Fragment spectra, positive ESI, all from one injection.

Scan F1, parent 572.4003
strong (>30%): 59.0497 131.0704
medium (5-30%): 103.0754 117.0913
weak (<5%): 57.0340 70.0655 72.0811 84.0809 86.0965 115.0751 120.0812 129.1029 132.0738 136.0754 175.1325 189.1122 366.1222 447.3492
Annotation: Likely formula C27H54O11 ([M+NH4]+, ion C27H58NO11+). Elutes at 293 s.
Ranked candidates for C27H54O11 [M+NH4]+: CC(O)COC(C)COC(C)COC(C)COC(C)COC(C)COC(C)COC(C)COC(C)C(=O)O (in silico) 10%; CC(O)COC(C)COC(C)COC(C)C(=O)OC(C)COC(C)COC(C)COC(C)COC(C)CO 8%; CC(O)COC(C)COC(C)COC(C)COC(C)COC(C)COC(C)COC(C)COCCC(=O)O 7%; not listed 75%
Peak assignments: 59.0497: C3H7O+; 103.0754: C5H11O2+; 117.0913: C6H13O2+; 131.0704: C6H11O3+; 175.1325: C9H19O3+

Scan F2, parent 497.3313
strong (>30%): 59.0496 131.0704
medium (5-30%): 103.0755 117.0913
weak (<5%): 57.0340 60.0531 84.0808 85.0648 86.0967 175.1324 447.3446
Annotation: Ion formula C24H49O10+; adduct and structure open. Elutes at 276 s.
Peak assignments: 59.0496: C3H7O+; 103.0755: C5H11O2+; 117.0913: C6H13O2+; 131.0704: C6H11O3+

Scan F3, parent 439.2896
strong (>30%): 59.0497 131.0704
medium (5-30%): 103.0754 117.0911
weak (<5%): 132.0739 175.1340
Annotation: Likely formula C21H42O9 ([M+H]+, ion C21H43O9+). Elutes at 253 s.
Ranked candidates for C21H42O9 [M+H]+: CC(O)COC(C)COC(C)COC(C)COC(C)COC(C)COC(C)C(=O)O (in silico) 17%; CC(O)COC(C)COC(C)COC(C)COC(C)COC(C)COCCC(=O)O 8%; not listed 75%
Peak assignments: 59.0497: C3H7O+; 103.0754: C5H11O2+; 117.0911: C6H13O2+; 131.0704: C6H11O3+

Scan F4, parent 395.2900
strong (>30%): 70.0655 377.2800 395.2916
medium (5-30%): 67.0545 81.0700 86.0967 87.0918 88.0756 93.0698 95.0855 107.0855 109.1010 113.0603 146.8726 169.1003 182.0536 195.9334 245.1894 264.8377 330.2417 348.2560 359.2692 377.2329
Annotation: Ion formula C22H39N2O4+; adduct and structure open. Elutes at 258 s.
Peak assignments: 67.0545: C5H7+; 70.0655: C4H8N+; 81.0700: C6H9+; 86.0967: C5H12N+; 87.0918: C4H11N2+; 88.0756: C4H10NO+; 93.0698: C7H9+; 95.0855: C7H11+; 107.0855: C8H11+; 109.1010: C8H13+; 113.0603: C6H9O2+; 245.1894: C17H25O+ (C5H14N2O3 lost); 330.2417: C21H32NO2+ (CH7NO2 lost); 359.2692: C22H35N2O2+ (2 H2O lost); 377.2800: C22H37N2O3+ (H2O lost); 395.2916: C22H39N2O4+ precursor

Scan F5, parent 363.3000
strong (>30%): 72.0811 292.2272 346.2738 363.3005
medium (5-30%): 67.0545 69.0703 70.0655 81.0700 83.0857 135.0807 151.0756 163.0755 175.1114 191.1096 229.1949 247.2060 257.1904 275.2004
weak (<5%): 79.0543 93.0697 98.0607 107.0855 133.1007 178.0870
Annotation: Ion formula C22H39N2O2+; adduct and structure open. Elutes at 286 s.
Peak assignments: 67.0545: C5H7+; 69.0703: C5H9+; 70.0655: C4H8N+; 72.0811: C4H10N+; 79.0543: C6H7+; 81.0700: C6H9+; 83.0857: C6H11+; 93.0697: C7H9+; 98.0607: C5H8NO+; 107.0855: C8H11+; 133.1007: C10H13+; 135.0807: C9H11O+; 151.0756: C9H11O2+; 163.0755: C10H11O2+; 175.1114: C12H15O+ (C10H24N2O lost); 178.0870: C10H12NO2+ (C12H27N lost); 229.1949: C17H25+ (C5H14N2O2 lost); 247.2060: C17H27O+ (C5H12N2O lost); 275.2004: C18H27O2+ (C4H12N2 lost); 292.2272: C18H30NO2+ (C4H9N lost); 346.2738: C22H36NO2+ (NH3 lost); 363.3005: C22H39N2O2+ precursor

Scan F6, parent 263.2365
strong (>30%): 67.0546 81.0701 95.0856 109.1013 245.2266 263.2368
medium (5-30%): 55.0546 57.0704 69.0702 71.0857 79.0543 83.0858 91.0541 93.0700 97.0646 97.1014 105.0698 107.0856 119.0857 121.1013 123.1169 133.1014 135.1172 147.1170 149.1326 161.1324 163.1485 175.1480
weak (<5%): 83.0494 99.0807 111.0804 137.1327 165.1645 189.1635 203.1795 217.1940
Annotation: Ion formula C18H31O+; adduct and structure open. Elutes at 304 s.
Peak assignments: 55.0546: C4H7+; 57.0704: C4H9+; 67.0546: C5H7+ (C13H24O lost); 69.0702: C5H9+ (C13H22O lost); 71.0857: C5H11+ (C13H20O lost); 79.0543: C6H7+ (C12H24O lost); 81.0701: C6H9+ (C12H22O lost); 83.0494: C5H7O+ (C13H24 lost); 83.0858: C6H11+ (C12H20O lost); 91.0541: C7H7+ (C11H24O lost); 93.0700: C7H9+ (C11H22O lost); 95.0856: C7H11+ (C11H20O lost); 97.0646: C6H9O+ (C12H22 lost); 97.1014: C7H13+ (C11H18O lost); 105.0698: C8H9+ (C10H22O lost); 107.0856: C8H11+ (C10H20O lost); 109.1013: C8H13+ (C10H18O lost); 111.0804: C7H11O+ (C11H20 lost); 119.0857: C9H11+ (C9H20O lost); 121.1013: C9H13+ (C9H18O lost); 123.1169: C9H15+ (C9H16O lost); 133.1014: C10H13+ (C8H18O lost); 135.1172: C10H15+ (C8H16O lost); 137.1327: C10H17+ (C8H14O lost); 147.1170: C11H15+ (C7H16O lost); 149.1326: C11H17+ (C7H14O lost); 161.1324: C12H17+ (C6H14O lost); 163.1485: C12H19+ (C6H12O lost); 175.1480: C13H19+ (C5H12O lost); 189.1635: C14H21+ (C4H10O lost); 245.2266: C18H29+ (H2O lost); 263.2368: C18H31O+ precursor

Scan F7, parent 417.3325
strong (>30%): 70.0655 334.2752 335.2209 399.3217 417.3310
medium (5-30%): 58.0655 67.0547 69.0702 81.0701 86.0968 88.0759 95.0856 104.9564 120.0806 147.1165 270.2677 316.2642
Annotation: Tentative composition C22H45N2O5+. This ion alone may not settle the call. Elutes at 252 s.
Peak assignments: 58.0655: C3H8N+; 67.0547: C5H7+; 69.0702: C5H9+; 70.0655: C4H8N+; 81.0701: C6H9+; 86.0968: C5H12N+; 88.0759: C4H10NO+; 95.0856: C7H11+; 120.0806: C8H10N+; 147.1165: C11H15+; 316.2642: C21H34NO+ (CH11NO4 lost); 334.2752: C21H36NO2+ (CH9NO3 lost); 399.3217: C22H43N2O4+ (H2O lost); 417.3310: C22H45N2O5+ precursor

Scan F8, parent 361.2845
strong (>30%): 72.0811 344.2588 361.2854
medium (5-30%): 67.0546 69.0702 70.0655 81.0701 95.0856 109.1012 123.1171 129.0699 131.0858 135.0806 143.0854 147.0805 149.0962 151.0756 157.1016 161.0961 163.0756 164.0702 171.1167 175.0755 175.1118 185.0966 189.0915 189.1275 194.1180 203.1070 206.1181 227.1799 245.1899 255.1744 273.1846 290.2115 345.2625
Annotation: Likely formula C22H36N2O2 ([M+H]+, ion C22H37N2O2+). Elutes at 269 s.
Peak assignments: 67.0546: C5H7+; 69.0702: C5H9+; 70.0655: C4H8N+; 72.0811: C4H10N+; 81.0701: C6H9+; 95.0856: C7H11+; 109.1012: C8H13+; 123.1171: C9H15+; 129.0699: C10H9+; 131.0858: C10H11+; 135.0806: C9H11O+; 143.0854: C11H11+; 147.0805: C10H11O+; 149.0962: C10H13O+; 151.0756: C9H11O2+; 157.1016: C12H13+; 161.0961: C11H13O+; 163.0756: C10H11O2+ (C12H26N2 lost); 164.0702: C9H10NO2+ (C13H27N lost); 171.1167: C13H15+ (C9H22N2O2 lost); 175.0755: C11H11O2+ (C11H26N2 lost); 175.1118: C12H15O+ (C10H22N2O lost); 185.0966: C13H13O+ (C9H24N2O lost); 189.0915: C12H13O2+ (C10H24N2 lost); 189.1275: C13H17O+ (C9H20N2O lost); 194.1180: C11H16NO2+ (C11H21N lost); 203.1070: C13H15O2+ (C9H22N2 lost); 206.1181: C12H16NO2+ (C10H21N lost); 227.1799: C17H23+ (C5H14N2O2 lost); 245.1899: C17H25O+ (C5H12N2O lost); 273.1846: C18H25O2+ (C4H12N2 lost); 290.2115: C18H28NO2+ (C4H9N lost); 344.2588: C22H34NO2+ (NH3 lost); 361.2854: C22H37N2O2+ precursor

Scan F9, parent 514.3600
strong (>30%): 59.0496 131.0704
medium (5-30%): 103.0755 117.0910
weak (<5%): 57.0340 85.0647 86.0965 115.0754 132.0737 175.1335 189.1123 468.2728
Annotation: Likely formula C24H48O10 ([M+NH4]+, ion C24H52NO10+). Elutes at 274 s.
Ranked candidates for C24H48O10 [M+NH4]+: CC(O)COC(C)COC(C)COC(C)COC(C)COC(C)COC(C)COC(C)C(=O)O (in silico) 16%; CC(O)COC(C)COC(C)COC(C)C(=O)OC(C)COC(C)COC(C)COC(C)CO 8%; CC(O)COC(C)COC(C)COC(C)COC(C)COC(C)COC(C)COCCC(=O)O 4%; not listed 72%
Peak assignments: 59.0496: C3H7O+; 103.0755: C5H11O2+; 117.0910: C6H13O2+; 131.0704: C6H11O3+

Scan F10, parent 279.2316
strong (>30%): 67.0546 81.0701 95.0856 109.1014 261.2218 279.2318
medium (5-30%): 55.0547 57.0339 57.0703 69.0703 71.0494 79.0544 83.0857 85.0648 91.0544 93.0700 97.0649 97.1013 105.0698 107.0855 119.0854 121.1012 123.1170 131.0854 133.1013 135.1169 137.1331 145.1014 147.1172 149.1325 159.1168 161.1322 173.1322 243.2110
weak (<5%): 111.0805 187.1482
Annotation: Ion formula C18H31O2+; adduct and structure open. Elutes at 256 s.
Peak assignments: 55.0547: C4H7+; 57.0339: C3H5O+; 57.0703: C4H9+; 67.0546: C5H7+; 69.0703: C5H9+; 71.0494: C4H7O+; 79.0544: C6H7+; 81.0701: C6H9+ (C12H22O2 lost); 83.0857: C6H11+ (C12H20O2 lost); 85.0648: C5H9O+ (C13H22O lost); 91.0544: C7H7+ (C11H24O2 lost); 93.0700: C7H9+ (C11H22O2 lost); 95.0856: C7H11+ (C11H20O2 lost); 97.0649: C6H9O+ (C12H22O lost); 97.1013: C7H13+ (C11H18O2 lost); 105.0698: C8H9+ (C10H22O2 lost); 107.0855: C8H11+ (C10H20O2 lost); 109.1014: C8H13+ (C10H18O2 lost); 119.0854: C9H11+ (C9H20O2 lost); 121.1012: C9H13+ (C9H18O2 lost); 123.1170: C9H15+ (C9H16O2 lost); 131.0854: C10H11+ (C8H20O2 lost); 133.1013: C10H13+ (C8H18O2 lost); 135.1169: C10H15+ (C8H16O2 lost); 137.1331: C10H17+ (C8H14O2 lost); 145.1014: C11H13+ (C7H18O2 lost); 147.1172: C11H15+ (C7H16O2 lost); 149.1325: C11H17+ (C7H14O2 lost); 161.1322: C12H17+ (C6H14O2 lost); 243.2110: C18H27+ (2 H2O lost); 261.2218: C18H29O+ (H2O lost); 279.2318: C18H31O2+ precursor

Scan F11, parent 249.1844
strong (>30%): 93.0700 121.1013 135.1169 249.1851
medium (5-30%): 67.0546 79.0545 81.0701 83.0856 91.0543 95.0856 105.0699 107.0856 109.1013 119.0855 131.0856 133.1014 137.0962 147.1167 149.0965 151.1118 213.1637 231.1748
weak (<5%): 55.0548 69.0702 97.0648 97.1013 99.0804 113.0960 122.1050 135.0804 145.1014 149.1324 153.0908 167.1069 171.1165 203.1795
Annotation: Ion formula C16H25O2+; adduct and structure open. Elutes at 261 s.
Peak assignments: 67.0546: C5H7+ (C11H18O2 lost); 69.0702: C5H9+ (C11H16O2 lost); 79.0545: C6H7+ (C10H18O2 lost); 81.0701: C6H9+ (C10H16O2 lost); 83.0856: C6H11+ (C10H14O2 lost); 91.0543: C7H7+ (C9H18O2 lost); 93.0700: C7H9+ (C9H16O2 lost); 95.0856: C7H11+ (C9H14O2 lost); 99.0804: C6H11O+ (C10H14O lost); 105.0699: C8H9+ (C8H16O2 lost); 107.0856: C8H11+ (C8H14O2 lost); 109.1013: C8H13+ (C8H12O2 lost); 119.0855: C9H11+ (C7H14O2 lost); 121.1013: C9H13+ (C7H12O2 lost); 131.0856: C10H11+ (C6H14O2 lost); 133.1014: C10H13+ (C6H12O2 lost); 135.0804: C9H11O+ (C7H14O lost); 135.1169: C10H15+ (C6H10O2 lost); 137.0962: C9H13O+ (C7H12O lost); 147.1167: C11H15+ (C5H10O2 lost); 149.0965: C10H13O+ (C6H12O lost); 151.1118: C10H15O+ (C6H10O lost); 153.0908: C9H13O2+ (C7H12 lost); 167.1069: C10H15O2+ (C6H10 lost); 171.1165: C13H15+ (C3H10O2 lost); 203.1795: C15H23+ (CH2O2 lost); 213.1637: C16H21+ (2 H2O lost); 231.1748: C16H23O+ (H2O lost); 249.1851: C16H25O2+ precursor

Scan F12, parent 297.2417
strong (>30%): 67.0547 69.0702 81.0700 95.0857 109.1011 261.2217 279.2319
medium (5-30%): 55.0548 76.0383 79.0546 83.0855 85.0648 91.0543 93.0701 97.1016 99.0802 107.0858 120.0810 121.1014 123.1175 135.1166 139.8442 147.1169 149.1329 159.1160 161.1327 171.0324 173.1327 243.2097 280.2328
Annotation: Ion formula C18H33O3+; adduct and structure open. Elutes at 257 s.
Peak assignments: 55.0548: C4H7+; 67.0547: C5H7+; 69.0702: C5H9+; 79.0546: C6H7+; 81.0700: C6H9+; 83.0855: C6H11+; 85.0648: C5H9O+; 91.0543: C7H7+; 93.0701: C7H9+; 95.0857: C7H11+; 97.1016: C7H13+; 99.0802: C6H11O+ (C12H22O2 lost); 107.0858: C8H11+ (C10H22O3 lost); 109.1011: C8H13+ (C10H20O3 lost); 121.1014: C9H13+ (C9H20O3 lost); 123.1175: C9H15+ (C9H18O3 lost); 135.1166: C10H15+ (C8H18O3 lost); 147.1169: C11H15+ (C7H18O3 lost); 149.1329: C11H17+ (C7H16O3 lost); 159.1160: C12H15+ (C6H18O3 lost); 161.1327: C12H17+ (C6H16O3 lost); 261.2217: C18H29O+ (2 H2O lost); 279.2319: C18H31O2+ (H2O lost)

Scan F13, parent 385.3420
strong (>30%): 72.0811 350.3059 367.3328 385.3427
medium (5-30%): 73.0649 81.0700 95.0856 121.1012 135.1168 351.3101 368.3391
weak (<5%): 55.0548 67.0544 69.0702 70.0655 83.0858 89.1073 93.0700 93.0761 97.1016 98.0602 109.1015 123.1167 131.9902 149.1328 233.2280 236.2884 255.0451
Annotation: Likely formula C22H44N2O3 ([M+H]+, ion C22H45N2O3+). Elutes at 289 s.
Peak assignments: 70.0655: C4H8N+; 72.0811: C4H10N+; 73.0649: C4H9O+; 81.0700: C6H9+; 95.0856: C7H11+; 98.0602: C5H8NO+; 121.1012: C9H13+; 135.1168: C10H15+; 350.3059: C22H40NO2+ (H2O + NH3 lost); 367.3328: C22H43N2O2+ (H2O lost); 385.3427: C22H45N2O3+ precursor

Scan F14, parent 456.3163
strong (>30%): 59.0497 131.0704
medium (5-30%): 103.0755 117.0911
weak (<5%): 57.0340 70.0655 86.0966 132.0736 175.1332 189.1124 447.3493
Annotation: Likely formula C21H42O9 ([M+NH4]+, ion C21H46NO9+). Likely class: Organooxygen compounds. Elutes at 252 s.
Ranked candidates for C21H42O9 [M+NH4]+: CC(O)COC(C)COC(C)COC(C)COC(C)COC(C)COC(C)C(=O)O (in silico) 15%; CC(O)COC(C)COC(C)COC(C)COC(C)COC(C)COCCC(=O)O 5%; not listed 80%
Peak assignments: 59.0497: C3H7O+; 103.0755: C5H11O2+; 117.0911: C6H13O2+; 131.0704: C6H11O3+; 175.1332: C9H19O3+; 189.1124: C9H17O4+

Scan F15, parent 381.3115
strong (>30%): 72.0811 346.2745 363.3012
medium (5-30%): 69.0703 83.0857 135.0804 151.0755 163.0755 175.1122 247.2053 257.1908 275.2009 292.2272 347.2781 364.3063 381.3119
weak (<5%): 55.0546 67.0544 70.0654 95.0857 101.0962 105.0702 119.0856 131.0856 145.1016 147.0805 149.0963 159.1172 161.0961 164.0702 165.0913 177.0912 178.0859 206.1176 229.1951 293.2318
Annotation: Likely formula C22H40N2O3 ([M+H]+, ion C22H41N2O3+). Elutes at 284 s.
Peak assignments: 69.0703: C5H9+; 70.0654: C4H8N+; 72.0811: C4H10N+; 83.0857: C6H11+; 135.0804: C9H11O+; 147.0805: C10H11O+; 151.0755: C9H11O2+; 163.0755: C10H11O2+; 165.0913: C10H13O2+; 175.1122: C12H15O+; 247.2053: C17H27O+ (C5H14N2O2 lost); 292.2272: C18H30NO2+ (C4H11NO lost); 346.2745: C22H36NO2+ (H2O + NH3 lost); 363.3012: C22H39N2O2+ (H2O lost); 381.3119: C22H41N2O3+ precursor

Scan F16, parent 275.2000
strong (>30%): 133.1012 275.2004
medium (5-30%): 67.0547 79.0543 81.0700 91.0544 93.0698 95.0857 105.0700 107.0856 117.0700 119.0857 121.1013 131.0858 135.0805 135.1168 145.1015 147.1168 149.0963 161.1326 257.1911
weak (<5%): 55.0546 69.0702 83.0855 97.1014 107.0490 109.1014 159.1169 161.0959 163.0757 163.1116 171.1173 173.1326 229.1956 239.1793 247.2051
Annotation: Ion formula C18H27O2+; adduct and structure open. Elutes at 252 s.
Peak assignments: 55.0546: C4H7+; 67.0547: C5H7+; 69.0702: C5H9+; 79.0543: C6H7+ (C12H20O2 lost); 81.0700: C6H9+ (C12H18O2 lost); 83.0855: C6H11+ (C12H16O2 lost); 91.0544: C7H7+ (C11H20O2 lost); 93.0698: C7H9+ (C11H18O2 lost); 95.0857: C7H11+ (C11H16O2 lost); 97.1014: C7H13+ (C11H14O2 lost); 105.0700: C8H9+ (C10H18O2 lost); 107.0490: C7H7O+ (C11H20O lost); 107.0856: C8H11+ (C10H16O2 lost); 109.1014: C8H13+ (C10H14O2 lost); 117.0700: C9H9+ (C9H18O2 lost); 119.0857: C9H11+ (C9H16O2 lost); 121.1013: C9H13+ (C9H14O2 lost); 131.0858: C10H11+ (C8H16O2 lost); 133.1012: C10H13+ (C8H14O2 lost); 135.0805: C9H11O+ (C9H16O lost); 135.1168: C10H15+ (C8H12O2 lost); 145.1015: C11H13+ (C7H14O2 lost); 147.1168: C11H15+ (C7H12O2 lost); 149.0963: C10H13O+ (C8H14O lost); 159.1169: C12H15+ (C6H12O2 lost); 161.0959: C11H13O+ (C7H14O lost); 161.1326: C12H17+ (C6H10O2 lost); 163.0757: C10H11O2+ (C8H16 lost); 163.1116: C11H15O+ (C7H12O lost); 171.1173: C13H15+ (C5H12O2 lost); 173.1326: C13H17+ (C5H10O2 lost); 229.1956: C17H25+ (CH2O2 lost); 239.1793: C18H23+ (2 H2O lost); 247.2051: C17H27O+ (CO lost); 257.1911: C18H25O+ (H2O lost); 275.2004: C18H27O2+ precursor

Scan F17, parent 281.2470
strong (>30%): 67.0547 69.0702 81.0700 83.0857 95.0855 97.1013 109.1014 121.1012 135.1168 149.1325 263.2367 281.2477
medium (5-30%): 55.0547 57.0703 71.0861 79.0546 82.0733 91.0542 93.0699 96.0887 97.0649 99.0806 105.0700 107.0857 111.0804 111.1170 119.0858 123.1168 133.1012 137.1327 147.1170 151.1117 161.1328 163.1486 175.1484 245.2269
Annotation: Ion formula C18H33O2+; adduct and structure open. Elutes at 303 s.
Peak assignments: 55.0547: C4H7+; 57.0703: C4H9+; 67.0547: C5H7+; 69.0702: C5H9+; 71.0861: C5H11+; 79.0546: C6H7+; 81.0700: C6H9+; 83.0857: C6H11+ (C12H22O2 lost); 91.0542: C7H7+ (C11H26O2 lost); 93.0699: C7H9+ (C11H24O2 lost); 95.0855: C7H11+ (C11H22O2 lost); 97.0649: C6H9O+ (C12H24O lost); 97.1013: C7H13+ (C11H20O2 lost); 99.0806: C6H11O+ (C12H22O lost); 105.0700: C8H9+ (C10H24O2 lost); 107.0857: C8H11+ (C10H22O2 lost); 109.1014: C8H13+ (C10H20O2 lost); 111.0804: C7H11O+ (C11H22O lost); 111.1170: C8H15+ (C10H18O2 lost); 119.0858: C9H11+ (C9H22O2 lost); 121.1012: C9H13+ (C9H20O2 lost); 123.1168: C9H15+ (C9H18O2 lost); 133.1012: C10H13+ (C8H20O2 lost); 135.1168: C10H15+ (C8H18O2 lost); 137.1327: C10H17+ (C8H16O2 lost); 147.1170: C11H15+ (C7H18O2 lost); 149.1325: C11H17+ (C7H16O2 lost); 151.1117: C10H15O+ (C8H18O lost); 163.1486: C12H19+ (C6H14O2 lost); 245.2269: C18H29+ (2 H2O lost); 263.2367: C18H31O+ (H2O lost); 281.2477: C18H33O2+ precursor

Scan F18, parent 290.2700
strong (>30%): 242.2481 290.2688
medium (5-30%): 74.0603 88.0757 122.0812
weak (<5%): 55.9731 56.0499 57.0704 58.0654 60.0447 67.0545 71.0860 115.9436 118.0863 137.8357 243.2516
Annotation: Likely formula C16H35NO3 ([M+H]+, ion C16H36NO3+). Likely class: Organonitrogen compounds. Elutes at 298 s.
Ranked candidates for C16H35NO3 [M+H]+: N,N-bis(2-hydroxyethyl)dodecan-1-amine oxide, CCCCCCCCCCCC[N+]([O-])(CCO)CCO 49%; not listed 51%
Peak assignments: 56.0499: C3H6N+; 57.0704: C4H9+; 58.0654: C3H8N+; 71.0860: C5H11+; 74.0603: C3H8NO+; 88.0757: C4H10NO+; 118.0863: C5H12NO2+ (C11H24O lost); 122.0812: C4H12NO3+ (C12H24 lost); 242.2481: C15H32NO+ (CH4O2 lost); 290.2688: C16H36NO3+ precursor

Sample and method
Sample origin: Mus musculus
MS platform: Q Exactive
This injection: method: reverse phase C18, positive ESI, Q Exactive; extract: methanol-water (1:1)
Data set: ABX 3D Mouse Plates 1-16
Tags: 3DMouse
MassIVE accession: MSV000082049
